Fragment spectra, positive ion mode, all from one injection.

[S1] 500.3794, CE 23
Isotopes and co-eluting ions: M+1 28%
57.9085 : 19
59.0491 : 80 C3H7O+
117.0910 : 100 C6H13O2+
175.1332 : 64 C9H19O3+
233.1750 : 25 C12H25O4+
418.7632 : 28
458.8840 : 29
-> PPG (8), CC(O)COC(C)COC(C)COC(C)COC(C)COC(C)COC(C)COC(C)CO; C24H50O9, [M+NH4]+. No standard was run. Likely class: Organooxygen compounds. Confidence 0.90. Eluted at 110 s.
Ranked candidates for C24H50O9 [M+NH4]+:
- 90% PPG (8), CC(O)COC(C)COC(C)COC(C)COC(C)COC(C)COC(C)COC(C)CO
- 10% none of these

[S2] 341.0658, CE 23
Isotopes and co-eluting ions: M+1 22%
76.0396 : 3
99.0808 : 3
109.9371 : 3
171.1019 : 4
193.0495 : 48 C10H9O4+
208.1150 : 3
297.0389 : 6 C16H9O6+ loss of C2H4O
313.0703 : 5 C17H13O6+ loss of CO
341.0658 : 100 C18H13O7+ (precursor)
-> The ion is C18H13O7+. Confidence 0.98. Eluted at 114 s.
Ranked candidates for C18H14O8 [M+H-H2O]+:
- 35% O=C(O)c1ccccc1C(=O)OCCOC(=O)c1ccccc1C(=O)O
- 65% none of these

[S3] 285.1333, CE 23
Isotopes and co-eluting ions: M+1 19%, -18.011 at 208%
66.0646 : 3
71.0492 : 4 C4H7O+
101.0598 : 9 C5H9O2+
107.0490 : 18 C7H7O+
111.0778 : 3
119.0702 : 6 C5H11O3+
161.0812 : 3
222.9687 : 4
267.1226 : 100 C14H19O5+ loss of H2O
285.1299 : 10 C14H21O6+ (precursor)
-> Ion C14H21O6+, likely [M+H]+ of C14H20O6; structure open. Likely class: Fatty Acyls. Confidence 0.98. Eluted at 119 s.
Ranked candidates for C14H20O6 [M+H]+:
- 21% O=C(CCc1ccc(O)cc1)OCC(CO)(CO)CO (in silico)
- 79% none of these

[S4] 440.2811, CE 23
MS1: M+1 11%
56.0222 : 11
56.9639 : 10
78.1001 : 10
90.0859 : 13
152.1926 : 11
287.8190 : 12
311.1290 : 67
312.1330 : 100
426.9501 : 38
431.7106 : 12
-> Not annotated. Eluted at 122 s.

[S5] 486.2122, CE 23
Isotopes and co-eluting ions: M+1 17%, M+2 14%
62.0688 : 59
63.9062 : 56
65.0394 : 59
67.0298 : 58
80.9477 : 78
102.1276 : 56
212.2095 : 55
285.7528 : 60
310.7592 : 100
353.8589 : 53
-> Unknown. Eluted at 126 s.

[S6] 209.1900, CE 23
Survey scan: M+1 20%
95.0855 : 2 C7H11+
109.1011 : 1 C8H13+
121.1010 : 1 C9H13+ loss of C5H12O
125.0960 : 2 C8H13O+ loss of C6H12
135.0804 : 2
135.1167 : 2 C10H15+ loss of C4H10O
151.1482 : 1 C11H19+ loss of C3H6O
153.1273 : 3 C10H17O+ loss of C4H8
191.1794 : 1 C14H23+ loss of H2O
209.1898 : 100 C14H25O+ (precursor)
-> The ion is C14H25O+. Confidence 1.00. Eluted at 128 s.
Ranked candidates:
- 30% 2,4,7,9-Tetramethyl-5-decyne-4,7-diol, CC(C)CC(C)(O)C#CC(C)(O)CC(C)C as [M+H-H2O]+
- 6% 1,3a,7,7,7a-pentamethyl-3,4,5,6-tetrahydro-1H-inden-2-one, CC1C(=O)CC2(C)CCCC(C)(C)C12C as [M+H]+
- 3% 2-hexyl-4,4-dimethylcyclohex-2-en-1-one, CCCCCCC1=CC(C)(C)CCC1=O as [M+H]+
- 3% 3-hexyl-5,5-dimethylcyclohex-2-en-1-one, CCCCCCC1=CC(=O)CC(C)(C)C1 as [M+H]+
- 58% none of these

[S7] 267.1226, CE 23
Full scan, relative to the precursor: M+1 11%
71.0491 : 3 C4H7O+
83.0491 : 5 C5H7O+
101.0596 : 6 C5H9O2+
107.0491 : 14 C7H7O+
149.0596 : 2 C9H9O2+
159.0803 : 2 C11H11O+
161.0807 : 2 C7H13O4+
267.1226 : 100 C14H19O5+ (precursor)
-> The ion is C14H19O5+. Confidence 0.99. Eluted at 129 s.

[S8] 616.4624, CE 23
115.0753 : 17 C6H11O2+
117.0909 : 100 C6H13O2+
175.1328 : 61 C9H19O3+
227.0496 : 6
233.1747 : 34 C12H25O4+
291.2162 : 13 C15H31O5+
294.1018 : 7
362.1497 : 7
523.9805 : 7
599.4376 : 8 C30H63O11+ loss of NH3
-> PPG (10), CC(O)COC(C)COC(C)COC(C)COC(C)COC(C)COC(C)COC(C)COC(C)COC(C)CO or a close isomer (C30H62O11, [M+NH4]+). Likely class: Organooxygen compounds. Confidence 0.92. Eluted at 140 s.
Ranked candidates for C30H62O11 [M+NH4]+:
- 47% PPG (10), CC(O)COC(C)COC(C)COC(C)COC(C)COC(C)COC(C)COC(C)COC(C)COC(C)CO
- 10% CC(O)COC(C)COC(C)COC(C)COC(C)COCC(C)OCC(C)OCC(C)OCC(C)OCC(C)O
- 43% none of these

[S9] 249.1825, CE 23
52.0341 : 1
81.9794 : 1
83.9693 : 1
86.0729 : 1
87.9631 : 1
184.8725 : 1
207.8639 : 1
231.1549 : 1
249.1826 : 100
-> No confident match or formula. Eluted at 142 s.

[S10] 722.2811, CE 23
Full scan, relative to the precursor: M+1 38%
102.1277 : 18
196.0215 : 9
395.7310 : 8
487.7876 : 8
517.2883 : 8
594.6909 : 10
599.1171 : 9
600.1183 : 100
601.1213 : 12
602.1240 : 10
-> Unassigned. Eluted at 142 s.

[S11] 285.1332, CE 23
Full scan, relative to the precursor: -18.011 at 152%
69.9217 : 5
101.0598 : 8 C5H9O2+
107.0492 : 20 C7H7O+
108.9896 : 6
119.0702 : 10 C5H11O3+
136.9433 : 5
219.9588 : 5
267.1227 : 100 C14H19O5+ loss of H2O
268.0918 : 5
285.1292 : 6
-> Ion C14H21O6+, likely [M+H]+ of C14H20O6; structure open. Likely class: Fatty Acyls. Confidence 0.96. Eluted at 144 s.
Ranked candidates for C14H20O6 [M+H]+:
- 21% O=C(CCc1ccc(O)cc1)OCC(CO)(CO)CO (in silico)
- 79% none of these

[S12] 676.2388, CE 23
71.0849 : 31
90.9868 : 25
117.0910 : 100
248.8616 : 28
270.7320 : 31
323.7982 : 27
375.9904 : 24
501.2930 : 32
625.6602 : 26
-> No annotation. Eluted at 144 s.

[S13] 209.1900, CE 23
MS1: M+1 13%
83.0855 : 1 C6H11+
95.0855 : 2 C7H11+
125.0960 : 2 C8H13O+ loss of C6H12
135.0804 : 2
135.1167 : 2 C10H15+ loss of C4H10O
151.1480 : 1 C11H19+ loss of C3H6O
153.1273 : 3 C10H17O+ loss of C4H8
167.1431 : 1 C11H19O+ loss of C3H6
191.1796 : 1 C14H23+ loss of H2O
209.1898 : 100 C14H25O+ (precursor)
-> The ion is C14H25O+. Confidence 1.00. Eluted at 149 s.

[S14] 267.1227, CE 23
71.0491 : 3 C4H7O+
83.0491 : 6 C5H7O+
101.0596 : 5 C5H9O2+
107.0491 : 14 C7H7O+
149.0597 : 2 C9H9O2+
159.0804 : 2 C11H11O+
161.0807 : 2 C7H13O4+
267.1226 : 100 C14H19O5+ (precursor)
-> The ion is C14H19O5+. Confidence 0.99. Eluted at 150 s.

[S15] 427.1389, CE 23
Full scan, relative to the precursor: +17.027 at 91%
50.0743 : 2
69.0698 : 21 C5H9+
149.0233 : 4 C8H5O3+
193.0495 : 41 C10H9O4+
199.0764 : 2
217.0857 : 5 C13H13O3+
261.1124 : 2 C15H17O4+
341.0663 : 6 C18H13O7+ loss of C5H10O
359.0761 : 28 C18H15O8+ loss of C5H8
427.1387 : 100 C23H23O8+ (precursor)
-> Ion C23H23O8+, likely [M+H]+ of C23H22O8; structure open. Confidence 0.78. Eluted at 152 s.

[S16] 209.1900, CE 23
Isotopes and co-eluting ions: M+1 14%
95.0855 : 2 C7H11+
109.1013 : 1 C8H13+
125.0961 : 2 C8H13O+ loss of C6H12
135.0806 : 2
135.1168 : 1 C10H15+ loss of C4H10O
151.1482 : 1 C11H19+ loss of C3H6O
153.1275 : 3 C10H17O+ loss of C4H8
167.1433 : 1 C11H19O+ loss of C3H6
191.1799 : 1 C14H23+ loss of H2O
209.1900 : 100 C14H25O+ (precursor)
-> The ion is C14H25O+. Confidence 1.00. Eluted at 160 s.
Ranked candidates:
- 30% 2,4,7,9-Tetramethyl-5-decyne-4,7-diol, CC(C)CC(C)(O)C#CC(C)(O)CC(C)C as [M+H-H2O]+
- 6% 1,3a,7,7,7a-pentamethyl-3,4,5,6-tetrahydro-1H-inden-2-one, CC1C(=O)CC2(C)CCCC(C)(C)C12C as [M+H]+
- 3% 2-hexyl-4,4-dimethylcyclohex-2-en-1-one, CCCCCCC1=CC(C)(C)CCC1=O as [M+H]+
- 3% 3-hexyl-5,5-dimethylcyclohex-2-en-1-one, CCCCCCC1=CC(=O)CC(C)(C)C1 as [M+H]+
- 58% none of these

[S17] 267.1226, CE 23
55.0541 : 1 C4H7+
71.0491 : 4 C4H7O+
83.0491 : 6 C5H7O+
101.0596 : 6 C5H9O2+
107.0490 : 14 C7H7O+
149.0595 : 2 C9H9O2+
159.0804 : 2 C11H11O+
161.0807 : 1 C7H13O4+
184.1799 : 1
267.1225 : 100 C14H19O5+ (precursor)
-> The ion is C14H19O5+. Confidence 0.99. Eluted at 161 s.

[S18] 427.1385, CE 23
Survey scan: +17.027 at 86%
56.0208 : 2
69.0699 : 19 C5H9+
149.0236 : 4 C8H5O3+
193.0497 : 38 C10H9O4+
199.0757 : 3 C13H11O2+
202.0888 : 3
217.0862 : 4 C13H13O3+
341.0663 : 5 C18H13O7+ loss of C5H10O
359.0759 : 30 C18H15O8+ loss of C5H8
427.1391 : 100 C23H23O8+ (precursor)
-> Ion formula probably C23H23O8+. Confidence 0.83. Eluted at 163 s.

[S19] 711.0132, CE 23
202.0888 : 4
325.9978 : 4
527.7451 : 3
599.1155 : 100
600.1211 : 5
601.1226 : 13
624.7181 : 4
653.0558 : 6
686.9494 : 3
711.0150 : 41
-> No annotation. Eluted at 164 s.

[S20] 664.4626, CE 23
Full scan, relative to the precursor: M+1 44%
87.0441 : 25 C4H7O2+
89.0597 : 59 C4H9O2+
133.0860 : 83 C6H13O3+
138.1228 : 21
177.1122 : 51 C8H17O4+
202.0779 : 100 C16H10+•
277.2156 : 32 C18H29O2+
321.2412 : 27
647.4357 : 76 C34H63O11+ loss of NH3
664.4610 : 99 C34H66NO11+ (precursor)
-> Ion C34H66NO11+, likely [M+NH4]+ of C34H62O11; structure open. Likely class: Benzene and substituted derivatives. Confidence 0.92. Eluted at 186 s.
Ranked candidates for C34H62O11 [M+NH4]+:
- 50% Oxtoxynol-10, CC(C)(C)CC(C)(C)c1ccc(OCCOCCOCCOCCOCCOCCOCCOCCOCCOCCO)cc1
- 4% CCCCCC(C)(C)c1ccc(OCCOCCOCCOCCOCCOCCOCCOCCOCCOCCO)cc1
- 46% none of these

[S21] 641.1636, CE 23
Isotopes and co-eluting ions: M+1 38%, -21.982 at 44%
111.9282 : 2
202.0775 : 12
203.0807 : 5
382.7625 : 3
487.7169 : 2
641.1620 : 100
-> No annotation. Eluted at 187 s.

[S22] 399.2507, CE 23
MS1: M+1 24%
56.0370 : 7
57.0699 : 15 C4H9+
83.0854 : 9 C6H11+
101.0960 : 13 C6H13O+
103.8574 : 7
133.8716 : 7
199.0730 : 100 C6H16O5P+
202.0779 : 32
299.1617 : 65 C12H28O6P+
399.2491 : 15 C18H40O7P+ (precursor)
-> [M+H]+ of C18H39O7P. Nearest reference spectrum Tri(butoxyethyl)phosphate, O(CCOCCCC)P(=O)(OCCOCCCC)OCCOCCCC; the fit is partial, so an isomer is as likely. Eluted at 189 s.

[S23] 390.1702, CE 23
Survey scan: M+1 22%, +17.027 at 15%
105.0338 : 28 C7H5O+
117.0695 : 31 C9H9+
181.1464 : 22
188.8864 : 24
202.0780 : 100 C16H10+•
203.0822 : 26
254.0809 : 28 C15H12NO3+
268.0966 : 96 C16H14NO3+
-> Formula only (level 4): ion C24H24NO4+; adduct uncertain. Eluted at 190 s.

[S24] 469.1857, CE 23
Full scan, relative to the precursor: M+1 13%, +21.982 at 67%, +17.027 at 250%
69.0699 : 17 C5H9+
184.0735 : 22 C9H12O4+•
185.0767 : 10
198.1796 : 7
199.0748 : 12 C13H11O2+
202.0779 : 39 C16H10+•
235.0963 : 40 C13H15O4+
401.1229 : 95 C21H21O8+ loss of C5H8
417.7801 : 7
469.1848 : 100 C26H29O8+ (precursor)
-> Ion formula probably C26H29O8+. Confidence 0.83. Eluted at 196 s.
Ranked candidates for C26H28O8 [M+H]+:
- 10% CC1(C)COC(=O)c2ccc(cc2)C(=O)OCC(C)(C)COC(=O)c2ccc(cc2)C(=O)OC1
- 90% none of these

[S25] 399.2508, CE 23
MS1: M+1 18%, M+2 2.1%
55.0541 : 4 C4H7+
57.0699 : 16 C4H9+ (piece *CCCC)
83.0855 : 8 C6H11+
101.0960 : 19 C6H13O+ (piece *CCOCCCC)
143.0104 : 6 C2H8O5P+
199.0729 : 100 C6H16O5P+
202.0773 : 13
243.0988 : 3 C8H20O6P+
299.1617 : 72 C12H28O6P+ (piece *OP(=O)(OCCOCCCC)OCCOCCCC)
399.2495 : 20 C18H40O7P+ (precursor)
-> Neutral formula C18H39O7P ([M+H]+); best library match Tri(butoxyethyl)phosphate, SMILES CCCCOCCOP(=O)(OCCOCCCC)OCCOCCCC. Eluted at 200 s.

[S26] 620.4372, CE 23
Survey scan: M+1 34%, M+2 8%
89.0595 : 46 C4H9O2+
133.0860 : 94 C6H13O3+
149.0232 : 83 C8H5O3+
193.0493 : 86 C10H9O4+
202.0772 : 59 C16H10+•
277.2157 : 46 C18H29O2+
534.1093 : 49
577.1335 : 93
603.4083 : 100 C32H59O10+ loss of NH3
620.4355 : 72 C32H62NO10+ (precursor)
-> Ion C32H62NO10+, likely [M+NH4]+ of C32H58O10; structure open. Likely class: Benzene and substituted derivatives. Confidence 0.95. Eluted at 200 s.
Ranked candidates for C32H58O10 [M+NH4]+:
- 49% Igepal CA, CC(C)(C)CC(C)(C)c1ccc(OCCOCCOCCOCCOCCOCCOCCOCCOCCO)cc1
- 13% CCCCCCCCc1ccc(OCCOCCOCCOCCOCCOCCOCCOCCOCCO)cc1
- 38% none of these

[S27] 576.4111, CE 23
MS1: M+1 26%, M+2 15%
89.0596 : 6 C4H9O2+
133.0859 : 8 C6H13O3+
149.0233 : 48 C8H5O3+
193.0494 : 100 C10H9O4+
202.0779 : 10
277.2163 : 7 C18H29O2+
447.2564 : 9
533.1078 : 18
559.3840 : 23 C30H55O9+ loss of NH3
576.4107 : 11 C30H58NO9+ (precursor)
-> Ion C30H58NO9+, likely [M+NH4]+ of C30H54O9; structure open. Likely class: Benzene and substituted derivatives. Confidence 0.98. Eluted at 203 s.
Ranked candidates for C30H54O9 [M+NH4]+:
- 48% Anapoe-X-114, CC(C)(C)CC(C)(C)c1ccc(OCCOCCOCCOCCOCCOCCOCCOCCO)cc1
- 4% CCCCCCCCc1ccc(OCCOCCOCCOCCOCCOCCOCCOCCO)cc1
- 48% none of these

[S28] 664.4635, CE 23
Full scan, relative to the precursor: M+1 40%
87.0440 : 18 C4H7O2+
89.0597 : 55 C4H9O2+
131.0697 : 19 C6H11O3+
133.0857 : 87 C6H13O3+
177.1121 : 44 C8H17O4+
202.0773 : 79 C16H10+•
277.2157 : 70 C18H29O2+
535.3085 : 27
647.4351 : 100 C34H63O11+ loss of NH3
664.4614 : 84 C34H66NO11+ (precursor)
-> Ion C34H66NO11+, likely [M+NH4]+ of C34H62O11; structure open. Confidence 0.94. Eluted at 207 s.
Ranked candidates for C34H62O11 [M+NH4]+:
- 50% Oxtoxynol-10, CC(C)(C)CC(C)(C)c1ccc(OCCOCCOCCOCCOCCOCCOCCOCCOCCOCCO)cc1
- 4% CCCCCC(C)(C)c1ccc(OCCOCCOCCOCCOCCOCCOCCOCCOCCOCCO)cc1
- 46% none of these

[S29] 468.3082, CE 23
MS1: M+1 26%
102.8908 : 10
104.1070 : 19 C5H14NO+
184.0732 : 100 C5H15NO4P+
202.0775 : 47
391.8370 : 9
401.1238 : 20
450.2964 : 12 C22H45NO6P+ loss of H2O
451.3635 : 9
468.3081 : 65 C22H47NO7P+ (precursor)
-> LPC 14:0, C22H46NO7P, [M+H]+; lysophosphatidylcholine by its class-specific fragments. Eluted at 209 s.

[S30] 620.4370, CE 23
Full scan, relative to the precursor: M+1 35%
89.0595 : 37 C4H9O2+
133.0860 : 66 C6H13O3+
149.0233 : 79 C8H5O3+
193.0494 : 69 C10H9O4+
202.0772 : 55 C16H10+•
277.2157 : 42 C18H29O2+
321.2419 : 29 C20H33O3+
577.1312 : 52
603.4105 : 100 C32H59O10+ loss of NH3
620.4360 : 85 C32H62NO10+ (precursor)
-> Ion C32H62NO10+, likely [M+NH4]+ of C32H58O10; structure open. Likely class: Benzene and substituted derivatives. Confidence 0.96. Eluted at 210 s.
Ranked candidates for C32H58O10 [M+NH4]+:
- 49% Igepal CA, CC(C)(C)CC(C)(C)c1ccc(OCCOCCOCCOCCOCCOCCOCCOCCOCCO)cc1
- 13% CCCCCCCCc1ccc(OCCOCCOCCOCCOCCOCCOCCOCCOCCO)cc1
- 38% none of these

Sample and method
Organism: Homo sapiens
Instrument: Thermo Orbitrap Exploris 240
Treatment: HCMV infection (TB40/E-GFP)
Strain: HFF-hTERT fibroblasts
Material: cultured fibroblast cells
Time: 24 hours post infection
This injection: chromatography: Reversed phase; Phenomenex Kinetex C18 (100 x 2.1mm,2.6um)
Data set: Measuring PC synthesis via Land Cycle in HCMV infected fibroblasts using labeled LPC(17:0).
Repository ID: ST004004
